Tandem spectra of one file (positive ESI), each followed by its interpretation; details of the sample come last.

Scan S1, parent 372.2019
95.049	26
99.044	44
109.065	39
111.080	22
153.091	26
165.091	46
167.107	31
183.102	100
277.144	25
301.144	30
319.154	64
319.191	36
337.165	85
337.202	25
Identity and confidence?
Ion C18H30NO7+, likely [M+NH4]+ of C18H26O7; structure open. (p = 0.97). Retention time: 5.9 min.
Peak formulas, by exact mass: 95.049: C6H7O+; 99.044: C5H7O2+; 109.065: C7H9O+; 111.080: C7H11O+; 153.091: C9H13O2+; 165.091: C10H13O2+; 167.107: C10H15O2+; 183.102: C10H15O3+; 277.144: C16H21O4+ loss of C2H9NO3; 301.144: C18H21O4+ loss of H9NO3; 319.154: C18H23O5+ loss of 2 H2O + NH3; 337.165: C18H25O6+ loss of H2O + NH3

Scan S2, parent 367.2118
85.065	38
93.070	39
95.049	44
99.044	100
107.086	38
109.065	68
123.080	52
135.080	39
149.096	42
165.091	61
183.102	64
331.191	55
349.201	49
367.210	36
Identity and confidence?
Ion formula C20H31O6+; adduct and structure open. (p = 0.97). Retention time: 6.0 min.
Peak formulas, by exact mass: 85.065: C5H9O+; 93.070: C7H9+; 95.049: C6H7O+; 99.044: C5H7O2+; 107.086: C8H11+; 109.065: C7H9O+; 165.091: C10H13O2+; 183.102: C10H15O3+; 331.191: C20H27O4+ loss of 2 H2O; 349.201: C20H29O5+ loss of H2O; 367.210: C20H31O6+ precursor

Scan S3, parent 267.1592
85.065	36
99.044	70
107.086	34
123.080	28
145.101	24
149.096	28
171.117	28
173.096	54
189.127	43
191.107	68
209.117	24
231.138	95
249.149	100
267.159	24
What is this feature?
Ion formula C15H23O4+; adduct and structure open. (p = 1.00). Retention time: 6.0 min.
Peak formulas, by exact mass: 85.065: C5H9O+; 99.044: C5H7O2+; 107.086: C8H11+; 145.101: C11H13+; 171.117: C13H15+ loss of C2H8O4; 173.096: C12H13O+ loss of C3H10O3; 189.127: C13H17O+ loss of C2H6O3; 191.107: C12H15O2+ loss of C3H8O2; 209.117: C12H17O3+ loss of C3H6O; 231.138: C15H19O2+ loss of 2 H2O; 249.149: C15H21O3+ loss of H2O; 267.159: C15H23O4+ precursor

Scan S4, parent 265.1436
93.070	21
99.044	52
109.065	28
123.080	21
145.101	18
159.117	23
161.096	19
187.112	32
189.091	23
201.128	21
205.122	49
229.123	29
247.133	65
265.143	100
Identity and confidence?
Ion formula C15H21O4+; adduct and structure open. (p = 1.00). Retention time: 6.0 min.
Peak formulas, by exact mass: 93.070: C7H9+; 99.044: C5H7O2+; 109.065: C7H9O+; 145.101: C11H13+; 159.117: C12H15+; 161.096: C11H13O+; 187.112: C13H15O+ loss of C2H6O3; 189.091: C12H13O2+ loss of C3H8O2; 201.128: C14H17O+ loss of CH2O2 + H2O; 205.122: C13H17O2+ loss of C2H4O2; 229.123: C15H17O2+ loss of 2 H2O; 247.133: C15H19O3+ loss of H2O; 265.143: C15H21O4+ precursor

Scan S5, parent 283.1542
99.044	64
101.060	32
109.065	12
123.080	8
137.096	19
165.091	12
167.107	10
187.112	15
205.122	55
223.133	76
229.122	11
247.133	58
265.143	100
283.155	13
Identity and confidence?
Ion formula C15H23O5+; adduct and structure open. (p = 1.00). Retention time: 6.0 min.
Peak formulas, by exact mass: 99.044: C5H7O2+; 101.060: C5H9O2+; 109.065: C7H9O+; 137.096: C9H13O+; 165.091: C10H13O2+; 167.107: C10H15O2+; 187.112: C13H15O+ loss of C2H8O4; 205.122: C13H17O2+ loss of C2H6O3; 223.133: C13H19O3+ loss of C2H4O2; 229.122: C15H17O2+ loss of 3 H2O; 247.133: C15H19O3+ loss of 2 H2O; 265.143: C15H21O4+ loss of H2O; 283.155: C15H23O5+ precursor

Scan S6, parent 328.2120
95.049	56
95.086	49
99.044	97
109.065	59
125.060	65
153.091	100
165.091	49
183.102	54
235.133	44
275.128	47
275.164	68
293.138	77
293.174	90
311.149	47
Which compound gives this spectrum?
Ion C17H30NO5+, likely [M+NH4]+ of C17H26O5; structure open. (p = 0.98). Retention time: 6.0 min.
Peak formulas, by exact mass: 95.049: C6H7O+; 95.086: C7H11+; 99.044: C5H7O2+; 109.065: C7H9O+; 125.060: C7H9O2+; 153.091: C9H13O2+; 165.091: C10H13O2+; 183.102: C10H15O3+; 235.133: C14H19O3+ loss of C3H11NO2; 275.164: C17H23O3+ loss of 2 H2O + NH3; 293.174: C17H25O4+ loss of H2O + NH3

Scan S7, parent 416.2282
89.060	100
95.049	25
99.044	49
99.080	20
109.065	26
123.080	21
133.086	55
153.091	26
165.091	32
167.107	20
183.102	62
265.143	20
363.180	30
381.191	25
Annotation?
Ion C20H34NO8+, likely [M+NH4]+ of C20H30O8; structure open. (p = 0.98). Retention time: 6.0 min.
Peak formulas, by exact mass: 89.060: C4H9O2+; 95.049: C6H7O+; 99.044: C5H7O2+; 99.080: C6H11O+; 109.065: C7H9O+; 133.086: C6H13O3+; 153.091: C9H13O2+; 165.091: C10H13O2+; 167.107: C10H15O2+; 183.102: C10H15O3+; 265.143: C15H21O4+; 363.180: C20H27O6+ loss of 2 H2O + NH3; 381.191: C20H29O7+ loss of H2O + NH3

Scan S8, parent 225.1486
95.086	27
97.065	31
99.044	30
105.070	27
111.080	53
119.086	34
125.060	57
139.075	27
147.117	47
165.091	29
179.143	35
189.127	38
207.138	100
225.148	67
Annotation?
Ion C13H21O3+, likely [M+H]+ of C13H20O3; structure open. (p = 0.83). Retention time: 6.0 min.
Peak formulas, by exact mass: 95.086: C7H11+; 97.065: C6H9O+; 99.044: C5H7O2+; 105.070: C8H9+; 111.080: C7H11O+; 119.086: C9H11+; 125.060: C7H9O2+; 139.075: C8H11O2+ loss of C5H10O; 147.117: C11H15+ loss of C2H6O3; 165.091: C10H13O2+ loss of C3H8O; 179.143: C12H19O+ loss of CH2O2; 189.127: C13H17O+ loss of 2 H2O; 207.138: C13H19O2+ loss of H2O; 225.148: C13H21O3+ precursor

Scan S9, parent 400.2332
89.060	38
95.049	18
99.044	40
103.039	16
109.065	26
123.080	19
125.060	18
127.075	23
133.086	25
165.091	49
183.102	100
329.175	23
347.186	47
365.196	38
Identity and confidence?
Ion C20H34NO7+, likely [M+NH4]+ of C20H30O7; structure open. (p = 0.95). Retention time: 6.0 min.
Peak formulas, by exact mass: 89.060: C4H9O2+; 95.049: C6H7O+; 99.044: C5H7O2+; 103.039: C4H7O3+; 109.065: C7H9O+; 125.060: C7H9O2+; 127.075: C7H11O2+; 133.086: C6H13O3+; 165.091: C10H13O2+; 183.102: C10H15O3+; 329.175: C20H25O4+ loss of H9NO3; 347.186: C20H27O5+ loss of 2 H2O + NH3; 365.196: C20H29O6+ loss of H2O + NH3

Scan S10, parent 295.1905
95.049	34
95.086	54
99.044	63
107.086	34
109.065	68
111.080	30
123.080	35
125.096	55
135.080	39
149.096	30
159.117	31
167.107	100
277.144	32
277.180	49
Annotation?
Ion C17H27O4+, likely [M+H]+ of C17H26O4; structure open. (p = 0.83). Retention time: 6.0 min.
Peak formulas, by exact mass: 95.049: C6H7O+; 95.086: C7H11+; 99.044: C5H7O2+; 107.086: C8H11+; 109.065: C7H9O+; 111.080: C7H11O+; 125.096: C8H13O+; 159.117: C12H15+; 167.107: C10H15O2+; 277.180: C17H25O3+ loss of H2O

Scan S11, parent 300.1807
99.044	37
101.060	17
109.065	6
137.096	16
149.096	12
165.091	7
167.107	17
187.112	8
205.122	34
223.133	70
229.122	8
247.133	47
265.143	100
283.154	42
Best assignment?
Ion C15H26NO5+, likely [M+NH4]+ of C15H22O5; structure open. (p = 0.99). Retention time: 6.0 min.
Candidates for C15H22O5 [M+NH4]+, with the chance of each: 13% 2,5,8,11,14-Pentadecanepentone, CC(=O)CCC(=O)CCC(=O)CCC(=O)CCC(C)=O; 87% not listed
Peak formulas, by exact mass: 99.044: C5H7O2+; 101.060: C5H9O2+; 109.065: C7H9O+; 137.096: C9H13O+; 165.091: C10H13O2+; 167.107: C10H15O2+; 187.112: C13H15O+; 205.122: C13H17O2+ loss of C2H9NO3; 223.133: C13H19O3+ loss of C2H7NO2; 229.122: C15H17O2+ loss of H9NO3; 247.133: C15H19O3+ loss of 2 H2O + NH3; 265.143: C15H21O4+ loss of H2O + NH3; 283.154: C15H23O5+ loss of NH3

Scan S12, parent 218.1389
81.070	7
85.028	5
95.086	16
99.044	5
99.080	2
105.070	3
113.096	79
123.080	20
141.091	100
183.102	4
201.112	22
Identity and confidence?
Ion formula C10H20NO4+; adduct and structure open. (p = 1.00). Retention time: 6.0 min.
Peak formulas, by exact mass: 81.070: C6H9+; 85.028: C4H5O2+; 95.086: C7H11+; 99.044: C5H7O2+; 113.096: C7H13O+; 141.091: C8H13O2+ loss of C2H7NO2; 201.112: C10H17O4+ loss of NH3

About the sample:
Source given for the study: environmental samples
Acquired on: Q Exactive
Study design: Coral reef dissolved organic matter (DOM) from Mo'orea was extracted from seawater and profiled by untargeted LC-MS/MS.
Material: seawater DOM (PPL extract)
Setting: coral reef, Mo'orea
Method: Q Exactive LC-MS/MS, PPL extract
Data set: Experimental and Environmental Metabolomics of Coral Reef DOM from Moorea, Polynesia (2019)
